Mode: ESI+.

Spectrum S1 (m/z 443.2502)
70.065:71[C4H8N+] 72.081:4[C4H10N+] 86.096:32[C5H12N+] 185.092:27[C8H13N2O3+] 201.123:15[C9H17N2O3+] 213.087:100[C9H13N2O4+] 214.090:5 229.118:6[C10H17N2O4+] 231.170:7[C11H23N2O3+] 326.171:6[C15H24N3O5+]
Annotation: Likely formula C20H34N4O7 ([M+H]+, ion C20H35N4O7+). Likely class: Polypeptides. Confidence 1.00. It comes off at 178 s.
Chance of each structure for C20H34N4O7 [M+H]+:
- 6% CC(C)CC(NC(=O)C(CC(=O)O)NC(=O)C1CCCN1)C(=O)NC(C(=O)O)C(C)C (in silico)
- 4% CCC(C)C(NC(=O)C(CC(=O)O)NC(=O)C1CCCN1)C(=O)NC(C(=O)O)C(C)C (in silico)
- 90% other

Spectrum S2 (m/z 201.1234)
56.050:7[C3H6N+] 58.066:5[C3H8N+] 72.081:57[C4H10N+] 74.060:44[C3H8NO+] 84.044:6[C4H6NO+] 86.096:19[C5H12N+] 101.071:54[C4H9N2O+] 110.097:6[C7H12N+ (C2H5NO3 lost)] 128.107:31[C7H14NO+ (C2H3NO2 lost)] 128.951:4 129.102:16[C6H13N2O+ (C3H4O2 lost)] 138.091:4[C8H12NO+ (CH5NO2 lost)] 155.118:5[C8H15N2O+ (CH2O2 lost)] 156.102:6[C8H14NO2+ (CH3NO lost)] 173.129:100[C8H17N2O2+ (CO lost)]
Annotation: The ion is C9H17N2O3+. Likely class: Carboxylic acids and derivatives. May be an in-source fragment. Confidence 0.99. It comes off at 172 s.

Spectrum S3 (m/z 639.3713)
70.065:21[C4H8N+] 86.096:19[C5H12N+] 126.055:4[C6H8NO2+] 141.102:16[C7H13N2O+] 169.097:21[C8H13N2O2+] 195.113:7[C10H15N2O2+] 199.180:11[C11H23N2O+] 227.175:12[C12H23N2O2+] 245.113:78[C10H17N2O5+] 342.166:100[C15H24N3O6+] 343.169:6
Annotation: Likely formula C30H50N6O9 ([M+H]+, ion C30H51N6O9+). Likely class: Polypeptides. Confidence 0.99. It comes off at 177 s.
Chance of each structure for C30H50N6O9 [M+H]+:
- 8% CCC(C)C(N)C(=O)NC(C(=O)NC(C)C(=O)N1CCCC1C(=O)N1CCCC1C(=O)NC(CCC(=O)O)C(=O)O)C(C)CC (in silico)
- 3% CCC(C)C(N)C(=O)NC(CC(C)C)C(=O)NC(C)C(=O)N1CCCC1C(=O)N1CCCC1C(=O)NC(CCC(=O)O)C(=O)O (in silico)
- 89% other

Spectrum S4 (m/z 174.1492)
56.050:14[C3H6N+] 58.065:11[C3H8N+] 69.070:9[C5H9+] 70.065:5[C4H8N+] 72.081:21[C4H10N+] 74.060:8[C3H8NO+] 84.044:11[C4H6NO+ (C5H14O lost)] 86.097:4[C5H12N+ (C4H8O2 lost)] 97.101:5[C7H13+ (C2H7NO2 lost)] 101.071:44 102.074:5 110.097:12[C7H12N+ (C2H8O2 lost)] 112.076:5[C6H10NO+ (C3H10O lost)] 112.112:4[C7H14N+ (C2H6O2 lost)] 121.101:5[C9H13+ (2 H2O + NH3 lost)] 128.107:39[C7H14NO+ (C2H6O lost)] 129.102:9 129.111:8 139.112:5[C9H15O+ (H2O + NH3 lost)] 156.138:100[C9H18NO+ (H2O lost)] 157.142:6 174.149:56[precursor]
Annotation: Likely formula C9H19NO2 ([M+H]+, ion C9H20NO2+). Confidence 0.92. It comes off at 171 s.
Chance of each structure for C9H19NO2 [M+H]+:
- 36% 9-aminononanoic acid, NCCCCCCCCC(=O)O
- 64% other

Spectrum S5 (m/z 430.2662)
70.065:10[C4H8N+] 72.081:7[C4H10N+] 86.096:100[C5H12N+] 87.055:17[C3H7N2O+] 132.102:7[C6H14NO2+] 157.134:22[C8H17N2O+] 166.086:4[C9H12NO2+] 171.113:5[C8H15N2O2+] 183.149:5[C10H19N2O+] 185.129:25[C9H17N2O2+] 185.164:5[C10H21N2O+] 186.087:16[C7H12N3O3+] 187.108:11[C8H15N2O3+] 200.139:10[C9H18N3O2+] 212.092:20[C10H14NO4+] 229.118:25[C10H17N2O4+] 246.145:15[C10H20N3O4+] 254.150:10[C12H20N3O3+] 299.171:4[C13H23N4O4+] 300.155:15[C13H22N3O5+]
Annotation: Likely formula C19H35N5O6 ([M+H]+, ion C19H36N5O6+). Confidence 0.98. It comes off at 175 s.

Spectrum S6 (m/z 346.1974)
55.055:4[C4H7+] 72.081:100[C4H10N+] 86.096:17[C5H12N+] 132.102:18[C6H14NO2+] 169.097:20[C8H13N2O2+] 187.108:41[C8H15N2O3+] 201.123:15[C9H17N2O3+] 212.092:6[C10H14NO4+] 215.103:15[C9H15N2O4+] 229.118:6[C10H17N2O4+] 247.129:22[C10H19N2O5+ (C5H9NO lost)]
Annotation: Likely formula C15H27N3O6 ([M+H]+, ion C15H28N3O6+). Likely class: Polypeptides. Confidence 0.99. It comes off at 178 s.
Chance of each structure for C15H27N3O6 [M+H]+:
- 9% Val-Asp-Ile, CCC(C)C(NC(=O)C(CC(=O)O)NC(=O)C(N)C(C)C)C(=O)O
- 7% Val-Asp-Leu, CC(C)CC(NC(=O)C(CC(=O)O)NC(=O)C(N)C(C)C)C(=O)O
- 84% other

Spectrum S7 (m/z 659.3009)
70.065:63[C4H8N+] 72.081:20[C4H10N+] 84.081:8[C5H10N+] 86.096:41[C5H12N+] 155.082:12[C7H11N2O2+] 166.053:12[C11H6N2+•] 184.108:11[C8H14N3O2+] 212.103:28[C9H14N3O3+] 223.075:15[C15H11O2+] 228.134:15[C10H18N3O3+] 229.155:22[C11H21N2O3+] 320.127:40 413.179:18 441.173:22 459.185:32 526.263:100 527.267:9 554.258:9[C26H37N5NaO7+] 572.268:30[C26H39N5NaO8+ (C3H5NO2 lost)] 597.295:12 641.289:19[C29H42N6NaO9+ (H2O lost)] 659.301:60[precursor]
Annotation: Likely formula C29H44N6O10 ([M+Na]+, ion C29H44N6NaO10+). Likely class: Polypeptides. Confidence 0.93. It comes off at 174 s.

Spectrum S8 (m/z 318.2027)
60.045:6[C2H6NO+] 72.081:10[C4H10N+] 86.096:100[C5H12N+] 118.086:11[C5H12NO2+] 159.113:36[C7H15N2O2+] 173.128:26[C8H17N2O2+] 187.108:7[C8H15N2O3+] 188.071:5 201.123:11[C9H17N2O3+] 205.118:42[C8H17N2O4+]
Annotation: Likely formula C14H27N3O5 ([M+H]+, ion C14H28N3O5+). Confidence 0.98. It comes off at 171 s.

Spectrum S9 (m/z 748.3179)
56.050:12[C3H6N+] 70.065:56[C4H8N+] 72.081:22[C4H10N+] 104.053:39[C4H10NS+] 187.071:17[C7H11N2O4+] 187.108:21[C8H15N2O3+] 189.069:8 215.102:11[C9H15N2O4+] 217.118:100[C9H17N2O4+] 224.103:10[C10H14N3O3+] 229.118:6[C10H17N2O4+] 241.118:22[C11H17N2O4+] 247.074:17 300.101:60 304.096:19 369.122:19 372.159:6 387.133:11 401.167:7 415.128:27 433.139:21 487.186:9
Annotation: Likely formula C30H49N7O13S ([M+H]+, ion C30H50N7O13S+). Likely class: Polypeptides. Confidence 0.92. It comes off at 173 s.

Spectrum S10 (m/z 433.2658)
70.065:6[C4H8N+] 86.096:100[C5H12N+] 173.128:17[C8H17N2O2+] 183.113:5[C9H15N2O2+] 201.123:16[C9H17N2O3+] 233.149:7[C10H21N2O4+]
Annotation: Likely formula C19H36N4O7 ([M+H]+, ion C19H37N4O7+). Confidence 0.99. It comes off at 178 s.

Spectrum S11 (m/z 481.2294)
72.081:5[C4H10N+] 101.071:5[C4H9N2O+] 120.081:100[C8H10N+] 173.128:73[C8H17N2O2+] 201.123:16[C9H17N2O3+] 281.113:21[C13H17N2O5+]
Annotation: Likely formula C22H32N4O8 ([M+H]+, ion C22H33N4O8+). Likely class: Polypeptides. Confidence 0.99. It comes off at 174 s.
Chance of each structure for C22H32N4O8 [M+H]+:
- 15% CC(C)CC(NC(=O)C(N)CO)C(=O)NC(Cc1ccccc1)C(=O)NC(CC(=O)O)C(=O)O (in silico)
- 6% CCC(C)C(NC(=O)C(N)CO)C(=O)NC(Cc1ccccc1)C(=O)NC(CC(=O)O)C(=O)O (in silico)
- 79% other

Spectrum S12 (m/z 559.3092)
70.065:42[C4H8N+] 72.081:100[C4H10N+] 86.096:49[C5H12N+] 129.102:12[C6H13N2O+] 143.118:12[C7H15N2O+] 147.076:9[C5H11N2O3+] 157.097:9[C7H13N2O2+] 169.097:5[C8H13N2O2+] 169.133:10[C9H17N2O+] 171.113:12[C8H15N2O2+] 185.165:39[C10H21N2O+] 186.124:9[C8H16N3O2+] 197.129:14[C10H17N2O2+] 213.160:17[C11H21N2O2+] 214.119:27[C9H16N3O3+] 228.134:13[C10H18N3O3+] 229.155:27[C11H21N2O3+] 233.114:10[C9H17N2O5+] 244.129:22[C10H18N3O4+] 245.133:14[C19H17+] 299.208:19[C14H27N4O3+] 327.203:13[C15H27N4O4+]
Annotation: Likely formula C24H42N6O9 ([M+H]+, ion C24H43N6O9+). Confidence 0.99. It comes off at 170 s.

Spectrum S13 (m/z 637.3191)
70.065:85[C4H8N+] 86.096:79[C5H12N+] 136.076:24[C8H10NO+] 157.097:27[C7H13N2O2+] 167.082:69[C8H11N2O2+] 173.128:15[C8H17N2O2+] 185.092:100[C8H13N2O3+] 201.123:29[C9H17N2O3+] 207.113:30[C11H15N2O2+] 219.134:29[C9H19N2O4+] 235.107:17[C12H15N2O3+] 252.170:9[C13H22N3O2+] 270.181:9[C13H24N3O3+] 280.165:52[C14H22N3O3+] 288.155:5[C12H22N3O5+] 298.176:23[C14H24N3O4+] 306.165:7[C12H24N3O6+] 385.208:6 403.218:31[C17H31N4O7+]
Annotation: Likely formula C29H44N6O10 ([M+H]+, ion C29H45N6O10+). Likely class: Polypeptides. Confidence 0.99. It comes off at 173 s.

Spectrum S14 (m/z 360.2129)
72.081:19[C4H10N+] 86.096:100[C5H12N+] 102.055:9[C4H8NO2+] 118.086:8[C5H12NO2+] 132.102:12[C6H14NO2+] 183.113:25[C9H15N2O2+] 197.129:6[C10H17N2O2+] 201.123:22[C9H17N2O3+] 215.139:40[C10H19N2O3+] 229.118:27[C10H17N2O4+] 243.134:11[C11H19N2O4+]
Annotation: Likely formula C16H29N3O6 ([M+H]+, ion C16H30N3O6+). Confidence 0.99. It comes off at 175 s.
Chance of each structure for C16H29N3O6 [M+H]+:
- 43% Ile-Glu-Val, CCC(C)C(N)C(=O)NC(CCC(=O)O)C(=O)NC(C(=O)O)C(C)C
- 9% Leu-Glu-Val, CC(C)CC(N)C(=O)NC(CCC(=O)O)C(=O)NC(C(=O)O)C(C)C
- 48% other

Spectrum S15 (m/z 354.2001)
96.042:5[C3H7NNaO+] 142.047:8[C4H9NNaO3+] 154.084:14[C6H13NNaO2+] 195.110:5[C8H16N2NaO2+] 197.090:53[C7H14N2NaO3+] 223.105:4[C9H16N2NaO3+] 241.116:100[C9H18N2NaO4+] 310.173:50[C13H25N3NaO4+ (C2H4O lost)] 354.200:85[precursor]
Annotation: Likely formula C15H29N3O5 ([M+Na]+, ion C15H29N3NaO5+). Confidence 1.00. It comes off at 172 s.

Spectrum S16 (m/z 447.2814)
70.065:4[C4H8N+] 84.081:8[C5H10N+] 86.096:100[C5H12N+] 129.102:19[C6H13N2O+] 187.144:23[C9H19N2O2+] 197.128:15[C10H17N2O2+] 201.123:4[C9H17N2O3+] 215.139:16[C10H19N2O3+] 233.150:8[C10H21N2O4+]
Annotation: Likely formula C20H38N4O7 ([M+H]+, ion C20H39N4O7+). Confidence 0.99. It comes off at 174 s.

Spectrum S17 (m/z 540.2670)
60.045:7[C2H6NO+] 70.065:7[C4H8N+] 86.096:35[C5H12N+] 117.066:12[C4H9N2O2+] 132.102:46[C6H14NO2+] 136.076:100[C8H10NO+] 145.061:33[C5H9N2O3+] 159.076:10[C6H11N2O3+] 192.102:71[C11H14NO2+] 201.123:21[C9H17N2O3+] 202.086:8[C12H12NO2+] 219.134:30[C9H19N2O4+] 228.098:8[C9H14N3O4+] 230.081:6[C13H12NO3+] 237.123:75[C12H17N2O3+] 246.108:17[C9H16N3O5+] 247.108:33[C13H15N2O3+] 258.145:20[C11H20N3O4+] 265.118:32[C13H17N2O4+] 276.157:6 304.129:24[C15H18N3O4+] 359.193:8[C15H27N4O6+]
Annotation: Likely formula C24H37N5O9 ([M+H]+, ion C24H38N5O9+). Confidence 0.99. It comes off at 169 s.
Chance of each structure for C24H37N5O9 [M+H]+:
- 17% CC(C)CC(NC(=O)C(CO)NC(=O)CNC(=O)C(NC(=O)C(N)Cc1ccc(O)cc1)C(C)O)C(=O)O (in silico)
- 83% other

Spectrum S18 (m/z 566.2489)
70.065:5[C4H8N+] 74.060:10[C3H8NO+] 86.096:100[C5H12N+] 150.058:16[C5H12NO2S+] 175.072:5[C6H11N2O4+] 190.053:5[C7H12NO3S+] 203.066:8[C7H11N2O5+] 203.102:6[C8H15N2O4+] 215.139:7[C10H19N2O3+] 251.106:20 298.140:7[C13H20N3O5+]
Annotation: The ion is C22H40N5O10S+. Likely class: Polypeptides. Confidence 0.97. It comes off at 176 s.

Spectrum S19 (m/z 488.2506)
70.065:55[C4H8N+] 86.096:5[C5H12N+] 130.065:5[C9H8N+] 159.092:4[C10H11N2+] 186.128:6[C13H16N+] 187.086:4[C11H11N2O+] 203.102:100[C8H15N2O4+] 213.139:4[C14H17N2+] 241.133:13[C15H17N2O+] 258.160:20[C15H20N3O+]
Annotation: The ion is C24H34N5O6+. Likely class: Polypeptides. Confidence 1.00. It comes off at 174 s.

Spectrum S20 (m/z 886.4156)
70.065:56[C4H8N+] 86.096:75[C5H12N+] 173.056:12[C6H9N2O4+] 183.149:100[C10H19N2O+] 211.144:96[C11H19N2O2+] 227.067:16 227.102:24[C10H15N2O4+] 243.134:27[C11H19N2O4+] 244.093:57[C9H14N3O5+] 245.076:19[C9H13N2O6+] 262.103:24[C9H16N3O6+] 286.140:36[C12H20N3O5+] 302.098:17[C11H16N3O7+] 340.186:71[C16H26N3O5+] 342.129:13[C14H20N3O7+] 352.150:11[C16H22N3O6+] 370.161:9 387.187:11 415.182:15 455.211:20 472.240:49 512.236:13
Annotation: Likely formula C37H59N9O16 ([M+H]+, ion C37H60N9O16+). Confidence 0.92. It comes off at 168 s.

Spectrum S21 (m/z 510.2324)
70.065:13[C4H8N+] 72.081:5[C4H10N+] 86.096:11[C5H12N+] 120.081:4[C8H10N+] 128.032:3[C3H7NNaO3+] 136.075:3[C8H10NO+] 138.052:4[C5H9NNaO2+] 181.073:15[C10H10N2Na+] 207.074:3[C8H12N2NaO3+] 225.084:11[C8H14N2NaO4+] 247.106:5[C11H16N2NaO3+] 258.162:3 326.147:14 377.196:4 380.166:5 405.190:12[C21H26N4NaO3+] 423.200:54[C21H28N4NaO4+ (C3H5NO2 lost)] 424.203:6 448.232:24[C23H31N5NaO3+ (CH2O3 lost)] 449.236:4 492.221:27[C24H31N5NaO5+ (H2O lost)] 510.232:100[precursor]
Annotation: Likely formula C24H33N5O6 ([M+Na]+, ion C24H33N5NaO6+). Likely class: Polypeptides. Confidence 0.99. It comes off at 176 s.
Chance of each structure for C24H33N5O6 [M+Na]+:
- 22% CC(C)C(NC(=O)C(N)Cc1c[nH]c2ccccc12)C(=O)N1CCCC1C(=O)NC(CO)C(=O)O (in silico)
- 78% other

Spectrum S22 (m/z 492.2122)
70.065:6[C4H8N+] 86.096:100[C5H12N+] 104.053:25[C4H10NS+] 173.056:5[C6H9N2O4+] 207.080:11 258.145:6[C11H20N3O4+] 286.140:7[C12H20N3O5+]
Annotation: Likely formula C19H33N5O8S ([M+H]+, ion C19H34N5O8S+). Likely class: Polypeptides. Confidence 0.98. It comes off at 175 s.
Chance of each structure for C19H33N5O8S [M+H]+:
- 13% CCC(C)C(NC(=O)C(CC(=O)O)NC(=O)CN)C(=O)NC(CCSC)C(=O)NCC(=O)O (in silico)
- 87% other

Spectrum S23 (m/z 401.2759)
70.065:15[C4H8N+] 72.081:54[C4H10N+] 86.096:100[C5H12N+] 171.149:62[C9H19N2O+] 185.165:8[C10H21N2O+] 199.144:42[C10H19N2O2+] 203.139:32[C9H19N2O3+] 213.160:5[C11H21N2O2+]
Annotation: Likely formula C19H36N4O5 ([M+H]+, ion C19H37N4O5+). Confidence 0.99. It comes off at 176 s.
Chance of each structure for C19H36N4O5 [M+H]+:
- 13% CCC(C)C(NC(=O)C(NC(=O)C(N)C(C)C)C(C)C)C(=O)NC(C)C(=O)O
- 6% CCC(C)C(NC(=O)C(C)NC(=O)C(NC(=O)C(N)C(C)C)C(C)C)C(=O)O (in silico)
- 5% CC(C)CC(NC(=O)C(C)NC(=O)C(NC(=O)C(N)C(C)C)C(C)C)C(=O)O (in silico)
- 76% other

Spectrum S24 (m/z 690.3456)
70.065:82[C4H8N+] 86.096:13[C5H12N+] 127.087:5[C6H11N2O+] 136.076:17[C8H10NO+] 155.081:33[C7H11N2O2+] 183.149:59[C10H19N2O+] 202.082:8[C7H12N3O4+] 211.144:100[C11H19N2O2+] 212.103:16[C9H14N3O3+] 212.147:5 220.093:5[C7H14N3O5+] 233.128:7[C13H17N2O2+] 261.123:6[C14H17N2O3+] 299.135:9[C12H19N4O5+] 317.145:90 318.146:8 374.206:7 480.209:12[C21H30N5O8+]
Annotation: Likely formula C32H47N7O10 ([M+H]+, ion C32H48N7O10+). Confidence 0.99. It comes off at 174 s.

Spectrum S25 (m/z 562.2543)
70.065:71[C4H8N+] 72.081:25[C4H10N+] 86.096:6[C5H12N+] 104.053:6[C4H10NS+] 217.118:100[C9H17N2O4+] 218.121:4 219.080:8 247.075:28 449.163:4
Annotation: Likely formula C23H39N5O9S ([M+H]+, ion C23H40N5O9S+). Likely class: Carboxylic acids and derivatives. Confidence 0.99. It comes off at 169 s.

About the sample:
Organism listed for the study: Mammalia
Mass spectrometer: Q Exactive
Preparation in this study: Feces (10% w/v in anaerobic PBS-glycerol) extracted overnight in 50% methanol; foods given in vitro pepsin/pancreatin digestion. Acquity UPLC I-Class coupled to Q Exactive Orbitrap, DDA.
This injection: material: in vitro digested food; method: LC-MS/MS, Q Exactive, DDA; extract: 50% methanol
Data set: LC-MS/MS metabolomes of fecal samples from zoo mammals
